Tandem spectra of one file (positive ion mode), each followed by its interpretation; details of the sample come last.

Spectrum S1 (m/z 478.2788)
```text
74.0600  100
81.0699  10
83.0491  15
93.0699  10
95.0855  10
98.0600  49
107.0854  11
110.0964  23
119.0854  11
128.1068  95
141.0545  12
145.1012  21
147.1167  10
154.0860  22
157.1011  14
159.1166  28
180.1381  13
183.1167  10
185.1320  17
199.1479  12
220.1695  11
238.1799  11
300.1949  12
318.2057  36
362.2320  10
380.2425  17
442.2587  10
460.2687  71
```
Likely formula C26H39NO7 ([M+H]+, ion C26H40NO7+). RT 976 s.
Peak formulas, by exact mass: m/z 74.0600 C3H8NO+ | m/z 81.0699 C6H9+ | m/z 83.0491 C5H7O+ | m/z 93.0699 C7H9+ | m/z 95.0855 C7H11+ | m/z 98.0600 C5H8NO+ | m/z 107.0854 C8H11+ | m/z 110.0964 C7H12N+ | m/z 119.0854 C9H11+ | m/z 128.1068 C7H14NO+ | m/z 141.0545 C7H9O3+ | m/z 145.1012 C11H13+ | m/z 147.1167 C11H15+ | m/z 154.0860 C8H12NO2+ | m/z 157.1011 C12H13+ | m/z 159.1166 C12H15+ | m/z 180.1381 C11H18NO+ | m/z 183.1167 C14H15+ | m/z 185.1320 C14H17+ | m/z 199.1479 C15H19+ | m/z 220.1695 C14H22NO+ | m/z 238.1799 C14H24NO2+ | m/z 300.1949 C19H26NO2+ | m/z 318.2057 C19H28NO3+ | m/z 362.2320 C21H32NO4+ | m/z 380.2425 C21H34NO5+ loss of C5H6O2 | m/z 442.2587 C26H36NO5+ loss of 2 H2O | m/z 460.2687 C26H38NO6+ loss of H2O

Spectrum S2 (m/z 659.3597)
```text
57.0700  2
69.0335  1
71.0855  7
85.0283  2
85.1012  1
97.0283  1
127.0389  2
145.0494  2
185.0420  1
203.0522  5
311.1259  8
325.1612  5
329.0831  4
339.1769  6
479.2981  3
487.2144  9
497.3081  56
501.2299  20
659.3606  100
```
Likely formula C31H56O13 ([M+Na]+, ion C31H56NaO13+). RT 1200 s.
Peak formulas, by exact mass: m/z 71.0855 C5H11+ | m/z 85.0283 C4H5O2+ | m/z 203.0522 C6H12NaO6+ | m/z 325.1612 C15H26NaO6+ | m/z 339.1769 C16H28NaO6+ | m/z 479.2981 C25H44NaO7+ | m/z 487.2144 C21H36NaO11+ | m/z 497.3081 C25H46NaO8+ | m/z 501.2299 C22H38NaO11+ | m/z 659.3606 C31H56NaO13+ (precursor)

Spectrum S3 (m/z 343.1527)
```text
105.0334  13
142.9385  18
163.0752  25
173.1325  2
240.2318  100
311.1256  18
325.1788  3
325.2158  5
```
No annotation. RT 1137 s.

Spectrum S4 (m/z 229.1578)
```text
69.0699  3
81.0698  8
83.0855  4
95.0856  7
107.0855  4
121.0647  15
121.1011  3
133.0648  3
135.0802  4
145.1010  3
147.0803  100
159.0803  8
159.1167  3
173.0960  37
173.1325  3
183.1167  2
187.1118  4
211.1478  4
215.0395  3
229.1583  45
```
Ion formula C16H21O+; adduct and structure open. RT 1133 s.
Peak formulas, by exact mass: m/z 81.0698 C6H9+ | m/z 95.0856 C7H11+ | m/z 121.0647 C8H9O+ | m/z 135.0802 C9H11O+ loss of C7H10 | m/z 147.0803 C10H11O+ loss of C6H10 | m/z 159.0803 C11H11O+ loss of C5H10 | m/z 173.0960 C12H13O+ loss of C4H8 | m/z 211.1478 C16H19+ loss of H2O | m/z 229.1583 C16H21O+ (precursor)

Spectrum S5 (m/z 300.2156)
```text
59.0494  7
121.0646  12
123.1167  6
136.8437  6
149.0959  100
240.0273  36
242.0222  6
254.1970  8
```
Likely formula C16H26O4 ([M+NH4]+, ion C16H30NO4+). RT 1088 s.
Peak formulas, by exact mass: m/z 59.0494 C3H7O+ | m/z 121.0646 C8H9O+ | m/z 123.1167 C9H15+ | m/z 149.0959 C10H13O+

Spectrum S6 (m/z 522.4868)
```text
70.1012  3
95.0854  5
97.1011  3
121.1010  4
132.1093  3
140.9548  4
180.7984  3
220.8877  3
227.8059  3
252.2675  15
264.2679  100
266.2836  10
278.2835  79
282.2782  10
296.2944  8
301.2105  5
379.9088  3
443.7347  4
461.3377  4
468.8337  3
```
Level 3: Cer 33:2;O2 | C33H63NO3 | [M+H]+. RT 1335 s.
Peak formulas, by exact mass: m/z 95.0854 C7H11+ | m/z 252.2675 C17H34N+ | m/z 264.2679 C18H34N+ | m/z 266.2836 C18H36N+ | m/z 278.2835 C19H36N+ | m/z 282.2782 C18H36NO+ | m/z 296.2944 C19H38NO+

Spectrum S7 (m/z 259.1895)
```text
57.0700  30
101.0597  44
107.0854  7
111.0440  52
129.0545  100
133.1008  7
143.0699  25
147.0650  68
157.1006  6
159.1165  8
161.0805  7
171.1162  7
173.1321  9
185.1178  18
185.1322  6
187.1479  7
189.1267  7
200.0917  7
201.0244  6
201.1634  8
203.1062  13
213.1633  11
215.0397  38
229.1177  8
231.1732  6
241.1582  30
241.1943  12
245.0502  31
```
Likely formula C14H26O4 ([M+H]+, ion C14H27O4+). RT 1148 s.
Peak formulas, by exact mass: m/z 57.0700 C4H9+ | m/z 101.0597 C5H9O2+ | m/z 107.0854 C8H11+ | m/z 111.0440 C6H7O2+ | m/z 129.0545 C6H9O3+ | m/z 133.1008 C10H13+ | m/z 143.0699 C7H11O3+ | m/z 147.0650 C6H11O4+ | m/z 157.1006 C12H13+ | m/z 159.1165 C12H15+ | m/z 161.0805 C7H13O4+ loss of C7H14 | m/z 171.1162 C13H15+ loss of CH12O4 | m/z 173.1321 C13H17+ loss of CH10O4 | m/z 185.1178 C10H17O3+ loss of C4H10O | m/z 187.1479 C14H19+ loss of H8O4 | m/z 189.1267 C13H17O+ loss of CH10O3

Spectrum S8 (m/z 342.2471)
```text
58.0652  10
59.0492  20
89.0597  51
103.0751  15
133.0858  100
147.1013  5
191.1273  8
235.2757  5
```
Likely formula C15H32O7 ([M+NH4]+, ion C15H36NO7+). RT 812 s.
Possible structures for C15H32O7 [M+NH4]+ (probability): CC(CO)OCC(C)OCC(C)OCCOCCOCCO (in silico): 0.06 | CC(O)COC(C)COC(C)COCCOCCOCCO (in silico): 0.06 | CCOCCOCCOCCOCCOCCOCCOC: 0.06 | other: 0.82
Peak formulas, by exact mass: m/z 59.0492 C3H7O+ | m/z 89.0597 C4H9O2+ | m/z 103.0751 C5H11O2+ | m/z 133.0858 C6H13O3+ | m/z 147.1013 C7H15O3+

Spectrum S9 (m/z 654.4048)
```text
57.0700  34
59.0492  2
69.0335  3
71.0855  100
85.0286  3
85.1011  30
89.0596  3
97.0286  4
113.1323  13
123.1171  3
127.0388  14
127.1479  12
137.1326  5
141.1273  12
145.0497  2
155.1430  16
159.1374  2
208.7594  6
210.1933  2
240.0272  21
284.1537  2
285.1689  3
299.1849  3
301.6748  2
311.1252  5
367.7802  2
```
Ion formula C31H60NO13+; adduct and structure open. Likely class: Saccharolipids. RT 1204 s.
Peak formulas, by exact mass: m/z 57.0700 C4H9+ | m/z 71.0855 C5H11+ | m/z 85.1011 C6H13+ | m/z 113.1323 C8H17+ | m/z 127.0388 C6H7O3+ | m/z 127.1479 C9H19+ | m/z 137.1326 C10H17+ | m/z 141.1273 C9H17O+ | m/z 155.1430 C10H19O+ | m/z 311.1252 C19H19O4+

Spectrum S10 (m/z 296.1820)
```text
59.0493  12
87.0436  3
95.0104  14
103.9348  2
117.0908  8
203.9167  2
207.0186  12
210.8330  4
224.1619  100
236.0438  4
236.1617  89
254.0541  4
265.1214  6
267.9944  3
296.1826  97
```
Likely formula C14H27NO4 ([M+Na]+, ion C14H27NNaO4+). This ion alone may not settle the call. RT 836 s.
Peak formulas, by exact mass: m/z 59.0493 C3H7O+ | m/z 95.0104 C3H4NaO2+ | m/z 117.0908 C6H13O2+ | m/z 224.1619 C11H23NNaO2+ loss of C3H4O2 | m/z 236.1617 C12H23NNaO2+ loss of C2H4O2 | m/z 296.1826 C14H27NNaO4+ (precursor)

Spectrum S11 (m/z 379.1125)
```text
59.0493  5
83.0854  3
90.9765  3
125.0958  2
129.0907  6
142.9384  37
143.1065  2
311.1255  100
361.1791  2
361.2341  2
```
No confident match or formula. RT 1063 s.

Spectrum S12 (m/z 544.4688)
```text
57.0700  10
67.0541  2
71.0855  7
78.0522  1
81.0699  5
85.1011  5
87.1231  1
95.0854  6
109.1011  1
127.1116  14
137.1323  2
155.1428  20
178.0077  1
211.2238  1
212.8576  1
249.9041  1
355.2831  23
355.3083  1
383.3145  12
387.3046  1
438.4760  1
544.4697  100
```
Lipid Cer 33:2;O2 (C33H63NO3, [M+Na]+); chains and positions are not fixed. This ion alone may not settle the call. RT 1335 s.
Peak formulas, by exact mass: m/z 57.0700 C4H9+ | m/z 67.0541 C5H7+ | m/z 71.0855 C5H11+ | m/z 81.0699 C6H9+ | m/z 85.1011 C6H13+ | m/z 95.0854 C7H11+ | m/z 109.1011 C8H13+ | m/z 127.1116 C8H15O+ | m/z 137.1323 C10H17+ | m/z 155.1428 C10H19O+ | m/z 544.4697 C33H63NNaO3+ (precursor)

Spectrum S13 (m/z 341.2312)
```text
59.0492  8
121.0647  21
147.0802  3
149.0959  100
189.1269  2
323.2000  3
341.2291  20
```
Ion formula probably C19H33O5+. RT 1123 s.
Peak formulas, by exact mass: m/z 59.0492 C3H7O+ | m/z 121.0647 C8H9O+ | m/z 149.0959 C10H13O+ | m/z 341.2291 C19H33O5+ (precursor)

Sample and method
Acquired on: Q Exactive HF
Material: river surface water
Method: LC-HRMS Q Exactive HF, positive mode
Extract: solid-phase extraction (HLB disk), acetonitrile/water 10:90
Setting: river, Luxembourg monitoring
Dataset: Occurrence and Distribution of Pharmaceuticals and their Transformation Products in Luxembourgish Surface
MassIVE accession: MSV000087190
